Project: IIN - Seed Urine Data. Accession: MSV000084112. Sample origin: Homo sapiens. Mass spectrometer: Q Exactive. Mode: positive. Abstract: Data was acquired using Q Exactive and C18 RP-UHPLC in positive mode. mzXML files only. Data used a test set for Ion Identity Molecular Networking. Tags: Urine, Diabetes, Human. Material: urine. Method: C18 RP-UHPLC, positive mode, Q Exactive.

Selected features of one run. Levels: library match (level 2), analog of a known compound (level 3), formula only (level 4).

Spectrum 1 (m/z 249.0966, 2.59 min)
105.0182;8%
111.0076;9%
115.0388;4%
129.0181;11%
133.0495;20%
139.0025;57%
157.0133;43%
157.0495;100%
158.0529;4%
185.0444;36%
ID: Ion C10H17O7+, likely [M+H]+ of C10H16O7; structure open. Class: Carboxylic acids and derivatives. (p = 1.00).
Structure candidates for C10H16O7 [M+H]+, most likely first: 5-ethoxy-3-ethoxycarbonyl-3-hydroxy-5-oxopentanoic acid, CCOC(=O)CC(O)(CC(=O)O)C(=O)OCC 0.30 | CCOC(=O)CC(O)(CC(=O)OCC)C(=O)O 0.29 | 2-ethoxy-2-(2-ethoxy-2-oxoethyl)butanedioic acid, CCOC(=O)CC(CC(=O)O)(OCC)C(=O)O 0.05 | other 0.36

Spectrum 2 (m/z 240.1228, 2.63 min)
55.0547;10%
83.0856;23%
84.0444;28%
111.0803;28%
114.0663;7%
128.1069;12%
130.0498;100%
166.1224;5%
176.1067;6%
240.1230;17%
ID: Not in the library, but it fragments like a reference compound (CCCCC=CC(=O)NC(CCC(N)=O)C(=O)O) offset by -17.0265 = -H3N. 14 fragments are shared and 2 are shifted. That gives C12H18NO4+. The formula is firmer than the structure.

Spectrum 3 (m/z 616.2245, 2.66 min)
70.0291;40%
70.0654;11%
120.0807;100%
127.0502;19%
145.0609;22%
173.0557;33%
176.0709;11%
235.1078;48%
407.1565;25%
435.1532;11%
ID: Ion C28H34N5O11+, likely [M+H]+ of C28H33N5O11; structure open. Class: Polypeptides. (p = 0.98).
Structure candidates for C28H33N5O11 [M+H]+, most likely first: NC(CC(=O)O)C(=O)NCC(=O)NC(CC(=O)O)C(=O)NC(Cc1ccccc1)C(=O)NC(Cc1ccc(O)cc1)C(=O)O (in silico) 0.21 | other 0.79

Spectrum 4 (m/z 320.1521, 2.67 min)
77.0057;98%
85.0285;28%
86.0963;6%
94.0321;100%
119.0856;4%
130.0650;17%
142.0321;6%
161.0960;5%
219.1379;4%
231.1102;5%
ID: Best ion formula, uncertain: C14H26NO5S+. Another ion of the same compound would help confirm this. (p = 0.57)

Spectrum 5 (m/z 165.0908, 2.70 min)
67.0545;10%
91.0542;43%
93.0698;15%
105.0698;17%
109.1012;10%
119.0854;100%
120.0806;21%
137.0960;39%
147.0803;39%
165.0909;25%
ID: The ion is best explained as C10H13O2+.

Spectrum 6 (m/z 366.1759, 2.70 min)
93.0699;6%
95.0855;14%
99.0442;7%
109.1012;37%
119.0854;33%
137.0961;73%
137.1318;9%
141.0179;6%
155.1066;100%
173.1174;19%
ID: Ion C15H28NO9+, likely [M+NH4]+ of C15H24O9; structure open. (p = 0.96)

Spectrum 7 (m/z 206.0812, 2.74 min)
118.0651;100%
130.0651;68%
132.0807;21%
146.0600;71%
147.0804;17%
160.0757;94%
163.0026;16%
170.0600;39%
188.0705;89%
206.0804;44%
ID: Level 2: Indolelactic acid | C11H11NO3 | [M+H]+ | O=C(O)C(O)Cc1c[nH]c2ccccc12 Isomers are not excluded. Belongs to Organoheterocyclic compounds > Indoles and derivatives.

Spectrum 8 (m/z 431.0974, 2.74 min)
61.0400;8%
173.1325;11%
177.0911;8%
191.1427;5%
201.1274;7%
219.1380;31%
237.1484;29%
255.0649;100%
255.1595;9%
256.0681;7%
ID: Ion C21H19O10+, likely [M+H]+ of C21H18O10; structure open. (p = 0.95)

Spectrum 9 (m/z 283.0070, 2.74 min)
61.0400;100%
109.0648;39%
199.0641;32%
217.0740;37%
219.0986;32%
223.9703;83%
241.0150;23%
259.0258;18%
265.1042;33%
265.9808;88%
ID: Ion C11H12BrN2O2+, likely [M+H]+ of C11H11BrN2O2; structure open. (p = 0.95).
Structure candidates for C11H11BrN2O2 [M+H]+, most likely first: 5-Bromo-tryptophan, NC(Cc1c[nH]c2ccc(Br)cc12)C(=O)O 0.26 | 2-amino-3-(6-bromo-1H-indol-3-yl)propanoic acid, NC(Cc1c[nH]c2cc(Br)ccc12)C(=O)O 0.05 | other 0.69

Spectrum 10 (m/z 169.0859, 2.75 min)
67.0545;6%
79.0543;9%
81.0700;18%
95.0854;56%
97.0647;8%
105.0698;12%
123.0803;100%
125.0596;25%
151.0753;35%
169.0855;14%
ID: The ion is C9H13O3+. (p = 0.99)

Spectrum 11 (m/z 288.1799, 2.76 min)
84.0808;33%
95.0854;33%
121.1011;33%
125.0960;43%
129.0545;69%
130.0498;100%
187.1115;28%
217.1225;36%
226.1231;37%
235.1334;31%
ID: The ion is C14H26NO5+. (p = 0.99)

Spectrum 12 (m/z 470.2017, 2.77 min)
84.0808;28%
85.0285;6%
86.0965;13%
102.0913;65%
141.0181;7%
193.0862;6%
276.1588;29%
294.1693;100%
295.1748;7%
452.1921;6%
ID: Best ion formula, uncertain: C22H32NO10+. (p = 0.66)

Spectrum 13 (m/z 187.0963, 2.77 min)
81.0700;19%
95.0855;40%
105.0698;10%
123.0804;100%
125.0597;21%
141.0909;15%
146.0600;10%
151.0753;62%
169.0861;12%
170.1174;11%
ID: The ion is C9H15O4+. (p = 1.00)

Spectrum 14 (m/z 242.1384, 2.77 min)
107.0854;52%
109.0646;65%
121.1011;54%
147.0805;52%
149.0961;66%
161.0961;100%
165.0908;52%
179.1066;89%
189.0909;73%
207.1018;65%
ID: The ion is C12H20NO4+. (p = 1.00)

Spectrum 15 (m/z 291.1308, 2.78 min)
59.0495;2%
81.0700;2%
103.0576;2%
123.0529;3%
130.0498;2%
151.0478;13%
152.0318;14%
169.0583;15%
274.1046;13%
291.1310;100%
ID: Ion C13H20N2NaO4+, likely [M+Na]+ of C13H20N2O4; structure open. Class: Carboxylic acids and derivatives. (p = 0.95)

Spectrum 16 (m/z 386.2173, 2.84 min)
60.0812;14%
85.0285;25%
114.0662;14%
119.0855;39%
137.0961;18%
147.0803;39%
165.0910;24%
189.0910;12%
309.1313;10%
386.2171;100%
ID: Ion C19H32NO7+, likely [M+H]+ of C19H31NO7; structure open. Class: Fatty Acyls. (p = 0.90)

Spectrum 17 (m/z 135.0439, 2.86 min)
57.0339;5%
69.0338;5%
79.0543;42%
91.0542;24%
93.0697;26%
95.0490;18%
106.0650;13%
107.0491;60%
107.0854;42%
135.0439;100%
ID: The ion is C8H7O2+. (p = 1.00)

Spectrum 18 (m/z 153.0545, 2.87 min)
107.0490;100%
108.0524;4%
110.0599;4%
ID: The ion is C8H9O3+. (p = 1.00)

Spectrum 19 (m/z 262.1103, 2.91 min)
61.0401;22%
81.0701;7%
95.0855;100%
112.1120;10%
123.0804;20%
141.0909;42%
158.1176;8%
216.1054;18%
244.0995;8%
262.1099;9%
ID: Ion C11H20NO4S+, likely [M+H]+ of C11H19NO4S; structure open. Class: Carboxylic acids and derivatives. (p = 0.92)

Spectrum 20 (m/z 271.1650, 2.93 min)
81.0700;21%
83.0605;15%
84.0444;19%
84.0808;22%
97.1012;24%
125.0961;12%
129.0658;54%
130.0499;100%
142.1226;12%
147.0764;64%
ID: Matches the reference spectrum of FA 8:1 amide of glutamine: C13H22N2O4, ion [M+H]+. Compound class: N-acyl amide.

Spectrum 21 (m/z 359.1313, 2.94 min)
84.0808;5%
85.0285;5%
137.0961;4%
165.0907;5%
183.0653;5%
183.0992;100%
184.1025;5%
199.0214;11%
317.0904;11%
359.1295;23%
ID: Ion C14H24NaO9+, likely [M+Na]+ of C14H24O9; structure open. (p = 0.95)

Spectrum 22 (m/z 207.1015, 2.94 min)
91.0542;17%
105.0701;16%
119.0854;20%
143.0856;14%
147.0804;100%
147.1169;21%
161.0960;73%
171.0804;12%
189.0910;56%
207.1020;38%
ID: Level 3: related to the [M+H]+ ion of Terrecyclic Acid, C=C1C(=O)CC2C3CCC(C(=O)O)C12CC3(C)C, with -C3H6 (-42.0470 Da). (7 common, 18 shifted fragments) Likely C12H14O3, observed as [M+H]+. Treat the relationship as a lead only.

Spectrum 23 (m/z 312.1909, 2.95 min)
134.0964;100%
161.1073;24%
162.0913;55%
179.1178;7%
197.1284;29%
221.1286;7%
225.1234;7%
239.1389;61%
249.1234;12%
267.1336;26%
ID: The ion is C15H26N3O4+. Another ion of the same compound would help confirm this. (p = 0.94)

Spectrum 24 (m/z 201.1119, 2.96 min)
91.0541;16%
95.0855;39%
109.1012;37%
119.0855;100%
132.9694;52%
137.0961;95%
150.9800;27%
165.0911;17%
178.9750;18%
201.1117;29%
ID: Ion C10H17O4+, likely [M+H]+ of C10H16O4; structure open. (p = 0.93)

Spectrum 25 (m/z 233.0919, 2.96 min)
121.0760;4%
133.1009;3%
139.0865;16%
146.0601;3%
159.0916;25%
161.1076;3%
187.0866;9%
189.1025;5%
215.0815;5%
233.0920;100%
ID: Ion C12H13N2O3+, likely [M+H]+ of C12H12N2O3; structure open. Class: Furans. (p = 0.99)

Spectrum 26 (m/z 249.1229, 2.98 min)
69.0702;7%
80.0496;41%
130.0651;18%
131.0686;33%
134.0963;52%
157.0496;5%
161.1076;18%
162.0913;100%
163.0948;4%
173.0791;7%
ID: The ion is C13H17N2O3+. (p = 0.98)

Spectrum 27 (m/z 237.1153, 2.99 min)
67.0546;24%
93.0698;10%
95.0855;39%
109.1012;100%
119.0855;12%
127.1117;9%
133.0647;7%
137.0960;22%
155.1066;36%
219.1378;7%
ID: Ion C10H21O4S+, likely [M+H]+ of C10H20O4S; structure open. (p = 0.92).
Structure candidates for C10H20O4S [M+H]+, most likely first: C[S+]([O-])CCCCCCC(O)CC(=O)O (in silico) 0.07 | C[S+]([O-])CCCCCC(O)CCC(=O)O (in silico) 0.04 | other 0.89

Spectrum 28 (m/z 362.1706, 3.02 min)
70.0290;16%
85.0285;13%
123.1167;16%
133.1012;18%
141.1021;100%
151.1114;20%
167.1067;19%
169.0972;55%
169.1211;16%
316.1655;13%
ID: C18H24N3O5+ fits the precursor and fragments; [M+H]+ of C18H23N3O5. Structure not assigned.

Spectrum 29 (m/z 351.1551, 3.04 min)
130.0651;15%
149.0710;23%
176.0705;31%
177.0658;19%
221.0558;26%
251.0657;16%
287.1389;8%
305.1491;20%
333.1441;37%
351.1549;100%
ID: The ion is C17H23N2O6+. (p = 0.98)

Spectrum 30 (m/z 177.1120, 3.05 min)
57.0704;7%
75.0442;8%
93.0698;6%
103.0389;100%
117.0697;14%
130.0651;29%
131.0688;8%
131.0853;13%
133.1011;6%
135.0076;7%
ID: Ion C8H17O4+, likely [M+H]+ of C8H16O4; structure open. (p = 0.95)
